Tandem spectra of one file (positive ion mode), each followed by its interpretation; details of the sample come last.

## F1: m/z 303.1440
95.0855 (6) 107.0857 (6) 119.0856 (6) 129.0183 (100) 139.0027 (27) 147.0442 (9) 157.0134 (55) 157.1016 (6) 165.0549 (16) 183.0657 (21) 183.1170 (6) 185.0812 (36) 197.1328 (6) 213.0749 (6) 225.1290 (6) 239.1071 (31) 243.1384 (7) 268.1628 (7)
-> The ion is C14H23O7+. Class: Carboxylic acids and derivatives. RT = 368 s.
Fragment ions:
  95.0855 C7H11+
  107.0857 C8H11+
  119.0856 C9H11+
  129.0183 C5H5O4+
  147.0442 C9H7O2+
  157.0134 C6H5O5+
  157.1016 C12H13+
  165.0549 C9H9O3+
  183.0657 C9H11O4+
  185.0812 C9H13O4+

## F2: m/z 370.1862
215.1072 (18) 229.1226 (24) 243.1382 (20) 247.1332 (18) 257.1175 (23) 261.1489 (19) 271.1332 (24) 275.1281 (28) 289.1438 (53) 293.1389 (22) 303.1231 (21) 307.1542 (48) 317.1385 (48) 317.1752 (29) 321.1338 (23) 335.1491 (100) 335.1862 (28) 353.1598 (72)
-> C18H28NO7+; most likely C18H24O7 as [M+NH4]+. No structure assigned. RT = 368 s.
Fragment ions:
  229.1226 C15H17O2+
  243.1382 C16H19O2+
  247.1332 C15H19O3+
  257.1175 C16H17O3+
  261.1489 C16H21O3+
  271.1332 C17H19O3+
  275.1281 C16H19O4+
  289.1438 C17H21O4+
  293.1389 C16H21O5+
  303.1231 C17H19O5+
  307.1542 C17H23O5+
  317.1385 C18H21O5+
  321.1338 C17H21O6+
  335.1491 C18H23O6+
  353.1598 C18H25O7+

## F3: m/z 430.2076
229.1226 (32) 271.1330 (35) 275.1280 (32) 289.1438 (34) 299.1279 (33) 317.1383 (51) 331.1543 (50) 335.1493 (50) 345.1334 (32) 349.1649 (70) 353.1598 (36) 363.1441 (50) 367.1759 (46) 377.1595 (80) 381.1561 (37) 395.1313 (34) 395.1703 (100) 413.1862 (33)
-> C20H32NO9+; most likely C20H28O9 as [M+NH4]+. No structure assigned. RT = 367 s.
Fragment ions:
  229.1226 C15H17O2+
  271.1330 C17H19O3+
  289.1438 C17H21O4+
  299.1279 C18H19O4+
  317.1383 C18H21O5+
  331.1543 C19H23O5+
  335.1493 C18H23O6+
  345.1334 C19H21O6+
  349.1649 C19H25O6+
  353.1598 C18H25O7+
  363.1441 C19H23O7+
  367.1759 C19H27O7+
  377.1595 C20H25O7+
  395.1703 C20H27O8+

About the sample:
Source given for the study: environmental samples
MS platform: Q Exactive
Study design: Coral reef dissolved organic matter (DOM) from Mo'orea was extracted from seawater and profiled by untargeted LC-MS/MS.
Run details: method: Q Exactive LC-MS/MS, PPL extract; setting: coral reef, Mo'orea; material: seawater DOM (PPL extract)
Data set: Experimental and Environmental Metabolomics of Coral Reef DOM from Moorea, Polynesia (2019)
